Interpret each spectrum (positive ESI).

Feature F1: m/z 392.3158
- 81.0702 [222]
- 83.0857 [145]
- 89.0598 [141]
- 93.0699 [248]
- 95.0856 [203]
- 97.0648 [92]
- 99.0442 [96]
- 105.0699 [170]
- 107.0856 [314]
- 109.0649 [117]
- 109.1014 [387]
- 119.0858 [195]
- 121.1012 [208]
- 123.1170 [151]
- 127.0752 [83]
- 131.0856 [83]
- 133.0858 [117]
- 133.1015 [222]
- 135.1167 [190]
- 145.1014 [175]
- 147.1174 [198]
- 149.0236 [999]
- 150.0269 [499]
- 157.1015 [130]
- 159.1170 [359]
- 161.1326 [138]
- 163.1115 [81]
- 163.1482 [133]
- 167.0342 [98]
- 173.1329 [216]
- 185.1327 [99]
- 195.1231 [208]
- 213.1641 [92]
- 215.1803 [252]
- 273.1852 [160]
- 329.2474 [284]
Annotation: The ion is C24H42NO3+. Elutes at 10.7 min.
Fragment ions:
  81.0702 C6H9+
  83.0857 C6H11+
  93.0699 C7H9+
  95.0856 C7H11+
  97.0648 C6H9O+
  99.0442 C5H7O2+
  105.0699 C8H9+
  107.0856 C8H11+
  109.0649 C7H9O+
  109.1014 C8H13+
  119.0858 C9H11+
  123.1170 C9H15+
  127.0752 C7H11O2+
  131.0856 C10H11+
  133.1015 C10H13+
  135.1167 C10H15+
  145.1014 C11H13+
  147.1174 C11H15+
  149.0236 C8H5O3+
  157.1015 C12H13+
  159.1170 C12H15+
  161.1326 C12H17+
  163.1115 C11H15O+
  163.1482 C12H19+
  173.1329 C13H17+
  185.1327 C14H17+
  213.1641 C16H21+
  215.1803 C16H23+
  329.2474 C22H33O2+

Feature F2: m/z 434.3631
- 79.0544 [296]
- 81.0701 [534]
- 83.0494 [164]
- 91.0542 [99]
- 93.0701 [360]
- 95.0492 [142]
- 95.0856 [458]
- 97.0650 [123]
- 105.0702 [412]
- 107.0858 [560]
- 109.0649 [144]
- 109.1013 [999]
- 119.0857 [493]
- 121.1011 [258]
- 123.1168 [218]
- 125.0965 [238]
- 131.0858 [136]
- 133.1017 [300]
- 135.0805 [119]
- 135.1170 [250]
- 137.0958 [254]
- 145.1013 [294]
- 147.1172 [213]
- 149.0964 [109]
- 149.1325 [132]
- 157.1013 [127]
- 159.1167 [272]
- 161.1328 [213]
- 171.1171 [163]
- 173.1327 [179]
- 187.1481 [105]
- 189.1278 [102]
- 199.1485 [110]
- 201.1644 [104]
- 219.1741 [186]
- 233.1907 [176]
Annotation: C27H48NO3+; most likely C27H44O3 as [M+NH4]+. No structure assigned. Elutes at 10.7 min.
Fragment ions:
  79.0544 C6H7+
  81.0701 C6H9+
  83.0494 C5H7O+
  91.0542 C7H7+
  93.0701 C7H9+
  95.0492 C6H7O+
  95.0856 C7H11+
  97.0650 C6H9O+
  105.0702 C8H9+
  107.0858 C8H11+
  109.0649 C7H9O+
  109.1013 C8H13+
  119.0857 C9H11+
  123.1168 C9H15+
  125.0965 C8H13O+
  131.0858 C10H11+
  133.1017 C10H13+
  135.0805 C9H11O+
  135.1170 C10H15+
  137.0958 C9H13O+
  145.1013 C11H13+
  147.1172 C11H15+
  149.0964 C10H13O+
  149.1325 C11H17+
  157.1013 C12H13+
  159.1167 C12H15+
  161.1328 C12H17+
  171.1171 C13H15+
  173.1327 C13H17+
  187.1481 C14H19+
  189.1278 C13H17O+
  199.1485 C15H19+
  201.1644 C15H21+
  219.1741 C15H23O+
  233.1907 C16H25O+

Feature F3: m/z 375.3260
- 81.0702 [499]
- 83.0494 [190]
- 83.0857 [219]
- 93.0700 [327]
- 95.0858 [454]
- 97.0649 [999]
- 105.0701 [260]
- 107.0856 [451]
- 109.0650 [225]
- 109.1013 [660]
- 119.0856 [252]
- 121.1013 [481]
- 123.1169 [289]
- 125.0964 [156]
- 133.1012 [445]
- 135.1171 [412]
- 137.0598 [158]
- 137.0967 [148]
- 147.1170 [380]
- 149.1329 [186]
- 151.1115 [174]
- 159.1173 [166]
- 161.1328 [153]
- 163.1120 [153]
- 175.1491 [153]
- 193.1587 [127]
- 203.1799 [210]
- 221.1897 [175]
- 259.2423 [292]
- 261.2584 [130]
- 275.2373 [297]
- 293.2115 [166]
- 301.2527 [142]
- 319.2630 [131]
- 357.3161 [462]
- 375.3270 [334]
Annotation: The ion is C25H43O2+. Elutes at 10.7 min.
Fragment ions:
  81.0702 C6H9+
  83.0494 C5H7O+
  83.0857 C6H11+
  93.0700 C7H9+
  95.0858 C7H11+
  97.0649 C6H9O+
  105.0701 C8H9+
  107.0856 C8H11+
  109.0650 C7H9O+
  109.1013 C8H13+
  119.0856 C9H11+
  123.1169 C9H15+
  125.0964 C8H13O+
  133.1012 C10H13+
  135.1171 C10H15+
  137.0598 C8H9O2+
  137.0967 C9H13O+
  147.1170 C11H15+
  149.1329 C11H17+
  151.1115 C10H15O+
  159.1173 C12H15+
  161.1328 C12H17+
  163.1120 C11H15O+
  175.1491 C13H19+
  193.1587 C13H21O+
  203.1799 C15H23+
  221.1897 C15H25O+
  259.2423 C19H31+
  261.2584 C19H33+
  275.2373 C19H31O+
  301.2527 C21H33O+
  319.2630 C21H35O2+
  357.3161 C25H41O+
  375.3270 precursor

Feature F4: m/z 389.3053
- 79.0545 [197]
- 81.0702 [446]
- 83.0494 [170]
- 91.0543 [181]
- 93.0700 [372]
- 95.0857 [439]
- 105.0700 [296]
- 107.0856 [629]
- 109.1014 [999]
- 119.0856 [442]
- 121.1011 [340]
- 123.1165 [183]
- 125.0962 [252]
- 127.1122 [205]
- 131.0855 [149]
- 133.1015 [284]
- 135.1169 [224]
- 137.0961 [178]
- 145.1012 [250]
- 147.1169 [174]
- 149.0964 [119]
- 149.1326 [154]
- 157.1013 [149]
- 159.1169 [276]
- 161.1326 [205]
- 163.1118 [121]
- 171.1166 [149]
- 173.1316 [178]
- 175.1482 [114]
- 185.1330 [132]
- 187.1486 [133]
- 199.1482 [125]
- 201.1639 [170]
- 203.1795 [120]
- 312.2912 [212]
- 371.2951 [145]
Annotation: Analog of FA 20:5 ethyl ester; mass difference +58.0419, +C3H6O. So [M+H]+ of C25H40O3. The scaffold is a hypothesis. Elutes at 10.8 min.
Fragment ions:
  79.0545 C6H7+
  81.0702 C6H9+
  91.0543 C7H7+
  93.0700 C7H9+
  95.0857 C7H11+
  105.0700 C8H9+
  107.0856 C8H11+
  109.1014 C8H13+
  119.0856 C9H11+
  123.1165 C9H15+
  125.0962 C8H13O+
  127.1122 C8H15O+
  131.0855 C10H11+
  133.1015 C10H13+
  135.1169 C10H15+
  137.0961 C9H13O+
  145.1012 C11H13+
  147.1169 C11H15+
  149.0964 C10H13O+
  149.1326 C11H17+
  157.1013 C12H13+
  159.1169 C12H15+
  161.1326 C12H17+
  163.1118 C11H15O+
  171.1166 C13H15+
  175.1482 C13H19+
  185.1330 C14H17+
  187.1486 C14H19+
  201.1639 C15H21+
  203.1795 C15H23+

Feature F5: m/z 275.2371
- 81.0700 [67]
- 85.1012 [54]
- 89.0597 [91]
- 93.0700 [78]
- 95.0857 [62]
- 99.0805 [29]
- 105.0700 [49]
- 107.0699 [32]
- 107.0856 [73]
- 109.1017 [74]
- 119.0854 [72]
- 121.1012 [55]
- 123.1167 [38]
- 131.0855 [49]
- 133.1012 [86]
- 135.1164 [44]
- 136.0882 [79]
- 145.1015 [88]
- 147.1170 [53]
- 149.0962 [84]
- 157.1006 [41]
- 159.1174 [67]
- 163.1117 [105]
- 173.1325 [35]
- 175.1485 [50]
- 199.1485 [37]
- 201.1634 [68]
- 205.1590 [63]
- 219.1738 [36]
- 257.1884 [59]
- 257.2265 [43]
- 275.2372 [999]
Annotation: The ion is C19H31O+. Possibly an in-source product of F3. Elutes at 10.8 min.
Fragment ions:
  81.0700 C6H9+
  85.1012 C6H13+
  93.0700 C7H9+
  95.0857 C7H11+
  99.0805 C6H11O+
  105.0700 C8H9+
  107.0856 C8H11+
  109.1017 C8H13+
  119.0854 C9H11+
  123.1167 C9H15+
  131.0855 C10H11+
  133.1012 C10H13+
  135.1164 C10H15+
  136.0882 C9H12O+•
  145.1015 C11H13+
  147.1170 C11H15+
  149.0962 C10H13O+
  159.1174 C12H15+
  163.1117 C11H15O+
  173.1325 C13H17+
  175.1485 C13H19+
  201.1634 C15H21+
  205.1590 C14H21O+
  219.1738 C15H23O+
  257.2265 C19H29+
  275.2372 precursor

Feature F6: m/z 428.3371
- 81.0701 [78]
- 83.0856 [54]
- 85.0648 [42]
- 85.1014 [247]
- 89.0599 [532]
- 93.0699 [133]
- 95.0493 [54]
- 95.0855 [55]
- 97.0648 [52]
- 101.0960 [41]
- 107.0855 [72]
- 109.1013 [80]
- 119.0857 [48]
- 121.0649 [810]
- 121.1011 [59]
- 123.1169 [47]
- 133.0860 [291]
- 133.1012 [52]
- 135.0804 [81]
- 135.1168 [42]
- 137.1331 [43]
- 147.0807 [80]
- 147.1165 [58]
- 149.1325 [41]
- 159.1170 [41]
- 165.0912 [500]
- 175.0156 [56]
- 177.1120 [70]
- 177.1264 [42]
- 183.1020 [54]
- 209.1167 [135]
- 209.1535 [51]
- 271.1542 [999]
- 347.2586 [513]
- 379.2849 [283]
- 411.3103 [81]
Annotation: C24H46NO5+; most likely C24H42O5 as [M+NH4]+. No structure assigned. Elutes at 10.8 min.
Fragment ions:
  81.0701 C6H9+
  83.0856 C6H11+
  85.0648 C5H9O+
  85.1014 C6H13+
  93.0699 C7H9+
  95.0493 C6H7O+
  95.0855 C7H11+
  97.0648 C6H9O+
  101.0960 C6H13O+
  107.0855 C8H11+
  109.1013 C8H13+
  119.0857 C9H11+
  121.0649 C8H9O+
  123.1169 C9H15+
  133.1012 C10H13+
  135.0804 C9H11O+
  135.1168 C10H15+
  137.1331 C10H17+
  147.0807 C10H11O+
  147.1165 C11H15+
  149.1325 C11H17+
  159.1170 C12H15+
  165.0912 C10H13O2+
  183.1020 C10H15O3+
  209.1167 C12H17O3+
  209.1535 C13H21O2+
  271.1542 C14H23O5+
  347.2586 C22H35O3+
  379.2849 C23H39O4+
  411.3103 C24H43O5+

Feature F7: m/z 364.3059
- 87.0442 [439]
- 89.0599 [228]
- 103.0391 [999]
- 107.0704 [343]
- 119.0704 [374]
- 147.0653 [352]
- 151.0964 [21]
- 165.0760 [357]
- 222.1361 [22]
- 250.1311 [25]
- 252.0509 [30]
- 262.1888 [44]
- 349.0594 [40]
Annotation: C19H42NO5+; most likely C19H38O5 as [M+NH4]+. No structure assigned. Elutes at 10.8 min.
Fragment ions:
  87.0442 C4H7O2+
  103.0391 C4H7O3+
  107.0704 C4H11O3+
  119.0704 C5H11O3+
  147.0653 C6H11O4+
  165.0760 C6H13O5+
Possible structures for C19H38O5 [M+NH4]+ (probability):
  2-[2-(2-tridecoxyethoxy)ethoxy]acetic acid, CCCCCCCCCCCCCOCCOCCOCC(=O)O, p=0.36
  none of these, p=0.64

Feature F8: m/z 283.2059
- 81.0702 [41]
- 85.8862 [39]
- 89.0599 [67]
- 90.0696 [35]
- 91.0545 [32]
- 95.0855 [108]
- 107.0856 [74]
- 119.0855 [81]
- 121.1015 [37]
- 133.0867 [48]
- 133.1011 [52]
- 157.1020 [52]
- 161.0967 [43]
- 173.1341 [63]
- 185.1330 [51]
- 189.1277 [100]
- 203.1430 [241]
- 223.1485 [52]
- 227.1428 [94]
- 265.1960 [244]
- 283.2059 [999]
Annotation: The ion is C20H27O+. Elutes at 10.9 min.
Fragment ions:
  81.0702 C6H9+
  91.0545 C7H7+
  95.0855 C7H11+
  107.0856 C8H11+
  119.0855 C9H11+
  133.1011 C10H13+
  157.1020 C12H13+
  161.0967 C11H13O+
  185.1330 C14H17+
  189.1277 C13H17O+
  203.1430 C14H19O+
  223.1485 C17H19+
  227.1428 C16H19O+
  265.1960 C20H25+
  283.2059 precursor
Possible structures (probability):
  3,4-didehydroretinal, CC(C=CC=C(C)C=CC1=C(C)C=CCC1(C)C)=CC=O as [M+H]+, p=0.30
  4-oxoretinol, CC(C=CC1=C(C)C(=O)CCC1(C)C)=CC=CC(C)=CCO as [M+H-H2O]+, p=0.05
  none of these, p=0.65

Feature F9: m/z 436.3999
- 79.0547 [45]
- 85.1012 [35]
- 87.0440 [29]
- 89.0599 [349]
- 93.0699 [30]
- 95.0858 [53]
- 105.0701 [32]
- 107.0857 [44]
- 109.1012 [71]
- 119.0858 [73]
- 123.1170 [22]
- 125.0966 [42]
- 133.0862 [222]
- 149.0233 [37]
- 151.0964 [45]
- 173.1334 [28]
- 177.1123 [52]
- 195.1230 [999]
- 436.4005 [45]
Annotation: C24H54NO5+; most likely C24H50O5 as [M+NH4]+. No structure assigned. Likely class: Organooxygen compounds. Elutes at 11.1 min.
Fragment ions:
  79.0547 C6H7+
  95.0858 C7H11+
  107.0857 C8H11+
  109.1012 C8H13+
  119.0858 C9H11+
  125.0966 C8H13O+
  151.0964 C6H15O4+
  195.1230 C8H19O5+
  436.4005 precursor
Possible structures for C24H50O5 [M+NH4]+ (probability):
  2-[2-[2-(2-hexadecoxyethoxy)ethoxy]ethoxy]ethanol, CCCCCCCCCCCCCCCCOCCOCCOCCOCCO, p=0.51
  none of these, p=0.49

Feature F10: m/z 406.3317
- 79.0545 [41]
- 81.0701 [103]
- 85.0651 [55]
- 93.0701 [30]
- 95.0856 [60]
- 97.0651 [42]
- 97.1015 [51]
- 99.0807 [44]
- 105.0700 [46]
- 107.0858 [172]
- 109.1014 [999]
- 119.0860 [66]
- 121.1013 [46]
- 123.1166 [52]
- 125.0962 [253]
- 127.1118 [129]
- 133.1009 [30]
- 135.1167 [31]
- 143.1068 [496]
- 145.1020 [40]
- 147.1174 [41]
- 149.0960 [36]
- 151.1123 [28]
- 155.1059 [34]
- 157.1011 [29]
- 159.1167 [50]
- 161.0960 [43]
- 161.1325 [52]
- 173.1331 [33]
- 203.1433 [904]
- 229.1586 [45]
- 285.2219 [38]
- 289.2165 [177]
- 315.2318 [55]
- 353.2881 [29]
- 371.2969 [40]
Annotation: C25H44NO3+; most likely C25H40O3 as [M+NH4]+. No structure assigned. Elutes at 11.1 min.
Fragment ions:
  79.0545 C6H7+
  81.0701 C6H9+
  85.0651 C5H9O+
  95.0856 C7H11+
  97.0651 C6H9O+
  97.1015 C7H13+
  99.0807 C6H11O+
  105.0700 C8H9+
  107.0858 C8H11+
  109.1014 C8H13+
  119.0860 C9H11+
  123.1166 C9H15+
  125.0962 C8H13O+
  127.1118 C8H15O+
  143.1068 C8H15O2+
  147.1174 C11H15+
  159.1167 C12H15+
  161.0960 C11H13O+
  161.1325 C12H17+
  203.1433 C14H19O+
  289.2165 C19H29O2+

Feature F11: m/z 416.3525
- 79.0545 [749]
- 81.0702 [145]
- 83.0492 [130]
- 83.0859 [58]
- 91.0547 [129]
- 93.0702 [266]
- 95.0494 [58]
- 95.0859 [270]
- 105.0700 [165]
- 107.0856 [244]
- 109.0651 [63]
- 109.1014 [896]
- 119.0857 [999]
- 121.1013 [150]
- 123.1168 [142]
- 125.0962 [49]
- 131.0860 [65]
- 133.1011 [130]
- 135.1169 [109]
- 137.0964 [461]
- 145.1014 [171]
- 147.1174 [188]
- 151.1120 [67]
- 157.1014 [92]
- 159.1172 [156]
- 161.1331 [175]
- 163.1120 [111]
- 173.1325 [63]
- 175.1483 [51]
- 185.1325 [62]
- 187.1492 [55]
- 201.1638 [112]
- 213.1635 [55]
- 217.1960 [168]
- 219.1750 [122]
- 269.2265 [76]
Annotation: The ion is C27H46NO2+. Elutes at 11.6 min.
Fragment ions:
  79.0545 C6H7+
  81.0702 C6H9+
  83.0492 C5H7O+
  83.0859 C6H11+
  91.0547 C7H7+
  93.0702 C7H9+
  95.0494 C6H7O+
  95.0859 C7H11+
  105.0700 C8H9+
  107.0856 C8H11+
  109.0651 C7H9O+
  109.1014 C8H13+
  119.0857 C9H11+
  123.1168 C9H15+
  125.0962 C8H13O+
  131.0860 C10H11+
  133.1011 C10H13+
  135.1169 C10H15+
  137.0964 C9H13O+
  145.1014 C11H13+
  147.1174 C11H15+
  151.1120 C10H15O+
  157.1014 C12H13+
  159.1172 C12H15+
  161.1331 C12H17+
  163.1120 C11H15O+
  173.1325 C13H17+
  175.1483 C13H19+
  185.1325 C14H17+
  187.1492 C14H19+
  201.1638 C15H21+
  213.1635 C16H21+
  217.1960 C16H25+
  219.1750 C15H23O+
  269.2265 C20H29+

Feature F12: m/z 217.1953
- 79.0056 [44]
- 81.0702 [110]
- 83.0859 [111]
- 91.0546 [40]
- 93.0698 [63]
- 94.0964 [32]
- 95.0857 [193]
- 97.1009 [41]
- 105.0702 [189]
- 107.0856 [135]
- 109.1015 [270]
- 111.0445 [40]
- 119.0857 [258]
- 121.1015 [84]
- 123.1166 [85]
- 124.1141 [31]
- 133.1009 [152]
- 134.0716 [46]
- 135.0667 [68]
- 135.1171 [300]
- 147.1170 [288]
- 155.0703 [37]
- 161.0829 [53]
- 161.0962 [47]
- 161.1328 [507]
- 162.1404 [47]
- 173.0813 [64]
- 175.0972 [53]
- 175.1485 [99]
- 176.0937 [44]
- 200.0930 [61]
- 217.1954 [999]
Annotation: The ion is C16H25+. May be an in-source fragment of F11. Elutes at 11.6 min.
Fragment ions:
  81.0702 C6H9+
  83.0859 C6H11+
  91.0546 C7H7+
  93.0698 C7H9+
  95.0857 C7H11+
  97.1009 C7H13+
  105.0702 C8H9+
  107.0856 C8H11+
  109.1015 C8H13+
  119.0857 C9H11+
  123.1166 C9H15+
  133.1009 C10H13+
  135.1171 C10H15+
  147.1170 C11H15+
  161.1328 C12H17+
  175.1485 C13H19+
  217.1954 precursor

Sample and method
Source given for the study: Ocean Environmental Samples
Acquired on: Q Exactive
Method: Q Exactive
Study: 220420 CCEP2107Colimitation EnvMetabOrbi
